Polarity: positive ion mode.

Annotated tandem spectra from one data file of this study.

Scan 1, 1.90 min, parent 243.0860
225.0746	4
211.0606	2
193.0495	12	C10H9O4+ (loss of CH6O2)
183.0649	2
182.9794	8
180.9837	7
175.0388	3
165.0545	92	C9H9O3+ (loss of C2H6O3)
164.9692	2
162.9731	2
151.0389	100	C8H7O3+ (loss of C3H8O3)
147.0439	5	C9H7O2+ (loss of C2H8O4)
141.0182	1
137.0598	2
123.0439	17	C7H7O2+ (loss of C4H8O4)
123.0072	4
119.0488	6	C8H7O+ (loss of C3H8O5)
102.9701	2
95.0493	36	C6H7O+ (loss of C5H8O5)
91.0543	1
84.9600	13
79.0216	2
Result: Composition C11H15O6+; not identified further. Class: Prenol lipids. (p = 1.00)

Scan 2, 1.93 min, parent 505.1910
427.1199	6
359.1329	13	C16H23O9+ (loss of C6H10O4)
197.0807	100	C10H13O4+
179.0701	15	C10H11O3+
151.0756	5	C9H11O2+
151.0391	3
133.0649	2
127.0388	68	C6H7O3+
123.0805	3
111.0805	11	C7H11O+
109.0650	3
95.0492	3
85.0285	2
71.0495	3
Result: Composition C22H33O13+; not identified further. Class: Organooxygen compounds. (p = 1.00)

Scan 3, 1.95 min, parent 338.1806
197.9734	35
159.1013	43	C8H15O3+ (loss of C6H13NO5)
141.0908	100	C8H13O2+ (loss of C6H15NO6)
123.0804	63	C8H11O+
99.0804	82	C6H11O+
95.0856	43	C7H11+
81.0702	80	C6H9+
79.0215	34
Result: Likely formula C14H24O8 ([M+NH4]+, ion C14H28NO8+). (p = 0.94)

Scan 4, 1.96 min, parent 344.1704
165.0912	32	C10H13O2+ (loss of C6H13NO5)
147.0805	100	C10H11O+ (loss of C6H15NO6)
127.0386	6	C6H7O3+
107.0492	7	C7H7O+
92.0271	8
85.0289	19	C4H5O2+
Result: Composition C16H26NO7+; not identified further. (p = 0.98)

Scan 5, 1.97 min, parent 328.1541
328.1550	51	precursor
310.1984	14
259.1157	8
205.0685	6
204.0661	6	C11H10NO3+ (loss of C8H12O)
161.0794	5
160.0756	6	C10H10NO+ (loss of C9H12O3)
136.1122	17	C9H14N+ (loss of C10H8O4)
111.0997	55
110.0964	100	C7H12N+
108.0809	6	C7H10N+
93.0699	5	C7H9+
92.0279	5
Result: Composition C19H22NO4+; not identified further. (p = 0.92)

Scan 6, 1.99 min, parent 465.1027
465.1012	4	precursor
311.1484	4
303.0498	100	C15H11O7+ (loss of C6H10O5)
167.1068	3
149.0962	8	C10H13O+
92.0291	4
Result: Composition C21H21O12+; not identified further. Class: Flavonoids. (p = 1.00)

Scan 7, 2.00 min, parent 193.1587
193.1586	50	precursor
175.1483	7	C13H19+ (loss of H2O)
170.9579	7
137.0962	9	C9H13O+ (loss of C4H8)
135.1169	14	C10H15+ (loss of C3H6O)
133.1011	11	C10H13+ (loss of C3H8O)
119.0856	5	C9H11+ (loss of C4H10O)
109.1013	21	C8H13+ (loss of C5H8O)
107.0857	9	C8H11+ (loss of C5H10O)
99.0806	100	C6H11O+ (loss of C7H10)
95.0857	8	C7H11+ (loss of C6H10O)
93.0702	8	C7H9+ (loss of C6H12O)
92.0251	5
85.0652	12	C5H9O+ (loss of C8H12)
79.0216	14
78.0139	13
67.0549	5	C5H7+ (loss of C8H14O)
61.0113	6
59.0498	10	C3H7O+ (loss of C10H14)
Result: Composition C13H21O+; not identified further. (p = 1.00)

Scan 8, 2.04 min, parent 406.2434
227.1643	44	C13H23O3+ (loss of C6H13NO5)
209.1537	100	C13H21O2+ (loss of C6H15NO6)
191.1434	46	C13H19O+
173.1324	29	C13H17+
133.1012	38	C10H13+
92.0273	48
Result: Likely formula C19H32O8 ([M+NH4]+, ion C19H36NO8+). Class: Prenol lipids. (p = 0.94).
Possible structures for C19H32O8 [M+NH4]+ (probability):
  CC(=O)CCC1=C(C)C(OC2OC(CO)C(O)C(O)C2O)C(O)CC1(C)C, p=0.20
  none of these, p=0.80
